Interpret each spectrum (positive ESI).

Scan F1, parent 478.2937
large, above 33% of base peak: 337.274 [C21H37O3+],478.291 [C23H45NO7P+ precursor]
medium, 8-33%: 263.234,338.274,460.283 [C23H43NO6P+ (H2O lost)]
small, below 8%: 81.066,93.072,97.027 [C5H5O2+],124.057,125.136,134.105,136.124,173.024,177.167,184.074 [C12H10NO+],207.031,226.102,284.997,306.008,306.279 [C20H36NO+],328.139,372.783,394.100,400.753,415.127,417.245,422.223,467.851
Assignment: Composition C23H45NO7P+; not identified further. Class: Glycerophospholipids. Confidence 0.99. Eluted at 7.9 min.

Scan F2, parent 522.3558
large, above 33% of base peak: 184.074 [C5H15NO4P+],522.357 [C26H53NO7P+ precursor]
small, below 8%: 125.000 [C2H6O4P+],185.078,339.288 [C21H39O3+]
Assignment: Composition C26H53NO7P+; not identified further. Class: Glycerophospholipids. Confidence 1.00. Eluted at 8.4 min.

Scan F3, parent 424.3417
large, above 33% of base peak: 424.341 [C25H46NO4+ precursor]
medium, 8-33%: 85.028 [C4H5O2+]
small, below 8%: 81.068,112.998,144.103 [C7H14NO2+],151.114,157.128,169.023,175.146,214.956,224.981,243.266,245.231,270.281 [C17H36NO+],275.079,297.174,311.260,316.989,331.221,339.228,345.177,356.131,358.221,365.262,404.752,405.162,417.161,422.697
Assignment: Composition C25H46NO4+; not identified further. Class: Fatty Acyls. Confidence 0.95. Eluted at 8.4 min.

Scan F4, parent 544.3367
large, above 33% of base peak: 104.106 [C5H14NO+],485.263 [C23H43NaO7P+ (C3H9N lost)],541.329,544.337 [C26H52NNaO7P+ precursor]
medium, 8-33%: 184.073,339.290 [C21H39O3+],486.265,541.833,542.329
small, below 8%: 86.095,146.982 [C2H5NaO4P+],475.217,504.346 [C26H51NO6P+ (HNaO lost)]
Assignment: Likely formula C26H52NO7P ([M+Na]+, ion C26H52NNaO7P+). Class: Glycerophospholipids. Confidence 0.96. Eluted at 8.5 min.

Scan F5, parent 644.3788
large, above 33% of base peak: 188.093,341.304 [C21H41O3+],560.338,644.378 [C29H59NO12P+ precursor]
medium, 8-33%: 122.060 [C7H8NO+],140.072,152.070 [C8H10NO2+],170.078,294.073,342.305,542.318,608.358 [C29H55NO10P+ (2 H2O lost)],620.334,626.365 [C29H57NO11P+ (H2O lost)],627.373
small, below 8%: 202.030,206.105,220.035 [C7H11NO5P+],226.243,342.101,379.967,475.214,549.241,561.282,561.340,562.332 [C24H53NO11P+ (C5H6O lost)],609.353,642.359
Assignment: Likely formula C29H58NO12P ([M+H]+, ion C29H59NO12P+). Class: Glycerophospholipids. Confidence 0.90. Eluted at 8.7 min.
Structure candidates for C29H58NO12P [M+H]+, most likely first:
CCCCCCCCCCCCCCCCCC(=O)OCC(O)COP(=O)(O)OCCNCC1(O)OCC(O)C(O)C1O 0.16
CCCCCCCCCCCCCCCCCC(=O)OC(CO)COP(=O)(O)OCCNCC1(O)OCC(O)C(O)C1O 0.16
none of these 0.68

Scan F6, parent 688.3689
large, above 33% of base peak: 166.052 [C11H6N2+•],214.068,341.307,604.320
medium, 8-33%: 120.046 [C4H7FNO2+],124.043 [C6H5FN2+•],167.053,168.066 [C8H10NO3+],178.053,184.075 [C12H10NO+],196.062 [C12H8N2O+•],251.098,342.313 [C24H40N+],419.180,478.351,568.336,610.340,617.347,634.327 [C37H43F3N3O3+ (C4H6 lost)],652.350 [C41H45F3N3O+ (2 H2O lost)],670.299,670.362 [C41H47F3N3O2+ (H2O lost)],671.355,673.363,688.372 [C41H49F3N3O3+ precursor]
small, below 8%: 247.255 [C14H32FN2+],657.009,658.860
Assignment: Formula C41H48F3N3O3 ([M+H]+), rings plus double bonds: 18. No structure assigned. Eluted at 8.8 min.

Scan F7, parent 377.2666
large, above 33% of base peak: 377.266 [C21H38NaO4+ precursor]
medium, 8-33%: 287.237 [C20H31O+ (CH7NaO3 lost)]
small, below 8%: 81.070 [C6H9+],89.062,105.071,109.101 [C8H13+],121.100,129.070 [C10H9+],131.086 [C10H11+],133.106,145.108,147.117 [C11H15+],161.090,161.132 [C12H17+],171.121,175.110 [C10H16NaO+],185.131 [C14H17+],187.143,195.125,199.153,203.142,207.133,227.178,269.226 [C20H29+],337.205,339.210,374.760,375.260
Assignment: [M+Na]+ of MG 18:2, C21H38O4. This ion alone may not settle the call. Confidence 0.91. Eluted at 9.6 min.

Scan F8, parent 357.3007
large, above 33% of base peak: 265.253 [C18H33O+ (C3H8O3 lost)],339.290 [C21H39O3+ (H2O lost)]
medium, 8-33%: 81.069 [C6H9+],83.085 [C6H11+],95.085 [C7H11+],97.101 [C7H13+],109.101 [C8H13+],121.101 [C9H13+],135.117 [C10H15+],149.132 [C11H17+],247.243 [C18H31+],266.256,340.293,357.301 [C21H41O4+ precursor]
small, below 8%: 111.117 [C8H15+],123.117 [C9H15+],163.146,165.161,248.246,283.265
Assignment: Lipid MG 18:1 (C21H40O4, [M+H]+), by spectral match. Class: monoacylglycerol. Eluted at 10.3 min.

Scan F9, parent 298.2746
large, above 33% of base peak: 239.238 [C16H31O+ (C2H5NO lost)],257.248 [C16H33O2+ (C2H3N lost)]
medium, 8-33%: 85.101 [C6H13+],103.076 [C5H11O2+],258.251,275.257
small, below 8%: 81.071,95.084,109.101 [C8H13+],117.091 [C6H13O2+],123.117 [C9H15+],125.091,221.230,276.259,298.278
Assignment: Composition C18H36NO2+; not identified further. Confidence 0.95. Eluted at 10.7 min.

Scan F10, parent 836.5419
large, above 33% of base peak: 184.074 [C5H15NO4P+]
medium, 8-33%: 651.535,652.542 [C39H75NO4P+],834.602
small, below 8%: 185.080,653.546,836.542 [C46H79NO10P+ precursor]
Assignment: Likely formula C46H78NO10P ([M+H]+, ion C46H79NO10P+). Class: Glycerophospholipids. Confidence 0.94. Eluted at 10.7 min.

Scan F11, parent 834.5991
large, above 33% of base peak: 184.073 [C5H15NO4P+]
medium, 8-33%: 651.534,652.544,834.600 [C48H85NO8P+ precursor]
small, below 8%: 146.982,185.074,341.306 [C21H41O3+],830.566,832.584
Assignment: [M+H]+ of PC 40:6, C48H84NO8P. Confidence 0.93. Eluted at 10.8 min.

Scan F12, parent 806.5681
large, above 33% of base peak: 146.982,184.074 [C5H15NO4P+],806.571 [C46H81NO8P+ precursor]
medium, 8-33%: 601.524,623.502,624.502,747.498 [C43H72O8P+ (C3H9N lost)],748.498
small, below 8%: 86.096 [C5H12N+],185.077,625.514,749.507 [C43H74O8P+ (C3H7N lost)]
Assignment: Likely formula C46H80NO8P ([M+H]+, ion C46H81NO8P+). Class: Glycerophospholipids. Confidence 0.94. Eluted at 10.8 min.

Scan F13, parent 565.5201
large, above 33% of base peak: 265.253 [C18H33O+],283.265
medium, 8-33%: 135.114,139.113 [C9H15O+],163.150,247.241 [C18H31+],282.283,310.308,529.497 [C36H65O2+ (2 H2O lost)],563.386
small, below 8%: 81.071 [C6H9+],97.099,99.121,121.100 [C9H13+],125.097 [C8H13O+],149.134,167.143 [C11H19O+],177.164 [C13H21+],183.218,248.248,266.263,284.274,426.331,511.477,530.532,548.516,562.326,562.516
Assignment: Composition C36H69O4+; not identified further. Class: Fatty Acyls. Confidence 1.00. Eluted at 10.8 min.

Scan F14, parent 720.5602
large, above 33% of base peak: 184.074 [C5H15NO4P+]
medium, 8-33%: 720.565
small, below 8%: 577.521 [C37H69O4+],718.568
Assignment: [M+H]+ of PC 31:0, C39H78NO8P. Confidence 0.96. Eluted at 11.2 min.

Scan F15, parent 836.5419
large, above 33% of base peak: 184.073 [C5H15NO4P+],651.535,652.539
medium, 8-33%: 653.551 [C43H73O4+],834.596,836.544 [C46H79NO10P+ precursor]
small, below 8%: 87.043,145.102,146.979,185.077,341.304 [C21H41O3+],385.274 [C25H37O3+],649.508,651.459,652.459,832.573,833.585,834.528
Assignment: Likely formula C46H78NO10P ([M+H]+, ion C46H79NO10P+). Class: Glycerophospholipids. Confidence 0.96. Eluted at 11.2 min.

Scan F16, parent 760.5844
large, above 33% of base peak: 184.074 [C5H15NO4P+],760.584 [C42H83NO8P+ precursor]
medium, 8-33%: 758.569
small, below 8%: 185.076
Assignment: Likely formula C42H82NO8P ([M+H]+, ion C42H83NO8P+). Class: Glycerophospholipids. Confidence 0.96. Eluted at 11.3 min.

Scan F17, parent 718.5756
large, above 33% of base peak: 184.074 [C5H15NO4P+]
medium, 8-33%: 718.575 [C40H81NO7P+ precursor]
small, below 8%: 185.077
Assignment: Lipid: PC O-32:1 (C40H80NO7P, [M+H]+). Eluted at 11.5 min.

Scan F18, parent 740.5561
large, above 33% of base peak: 184.074
medium, 8-33%: 603.541,681.482 [C37H71NaO7P+ (C3H9N lost)],740.555 [C40H80NNaO7P+ precursor]
small, below 8%: 86.096 [C5H12N+],124.999,146.982 [C2H5NaO4P+],185.079,682.481 [C36H70NNaO7P+ (C4H10 lost)]
Assignment: Composition C40H80NNaO7P+; not identified further. Class: Glycerophospholipids. Confidence 0.93. Eluted at 11.5 min.

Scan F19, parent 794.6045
large, above 33% of base peak: 184.074 [C5H15NO4P+]
medium, 8-33%: 791.574,794.606 [C46H85NO7P+ precursor]
small, below 8%: 790.577
Assignment: Lipid: PC O-38:5 (C46H84NO7P, [M+H]+). Eluted at 11.5 min.

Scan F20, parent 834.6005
large, above 33% of base peak: 184.073 [C5H15NO4P+]
medium, 8-33%: 185.077,651.534,832.586,834.599 [C48H85NO8P+ precursor]
small, below 8%: 146.981,649.517,652.535,773.531
Assignment: [M+H]+ of PC 40:6, C48H84NO8P. Confidence 0.93. Eluted at 11.5 min.

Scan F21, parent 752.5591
large, above 33% of base peak: 184.074,361.271 [C23H37O3+],752.560 [C43H79NO7P+ precursor]
medium, 8-33%: 185.075,362.277,392.286,577.517 [C37H69O4+],611.539 [C41H71O3+],749.614
small, below 8%: 121.100,203.180 [C15H23+],578.527,612.547 [C37H75NO3P+],748.599
Assignment: Composition C43H79NO7P+; not identified further. Class: Glycerophospholipids. Confidence 0.98. Eluted at 11.7 min.

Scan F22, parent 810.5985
large, above 33% of base peak: 184.073 [C5H15NO4P+]
medium, 8-33%: 808.582,810.602 [C46H85NO8P+ precursor]
small, below 8%: 124.999 [C2H6O4P+],146.980,185.077,627.532 [C41H71O4+],806.573,807.570
Assignment: Likely formula C46H84NO8P ([M+H]+, ion C46H85NO8P+). Class: Glycerophospholipids. Confidence 0.93. Eluted at 11.7 min.

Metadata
Sample origin: Mus musculus
Mass spectrometer: maXis
Sample: material: fetal liver; treatment: poly I:C, Streptococcus
Project: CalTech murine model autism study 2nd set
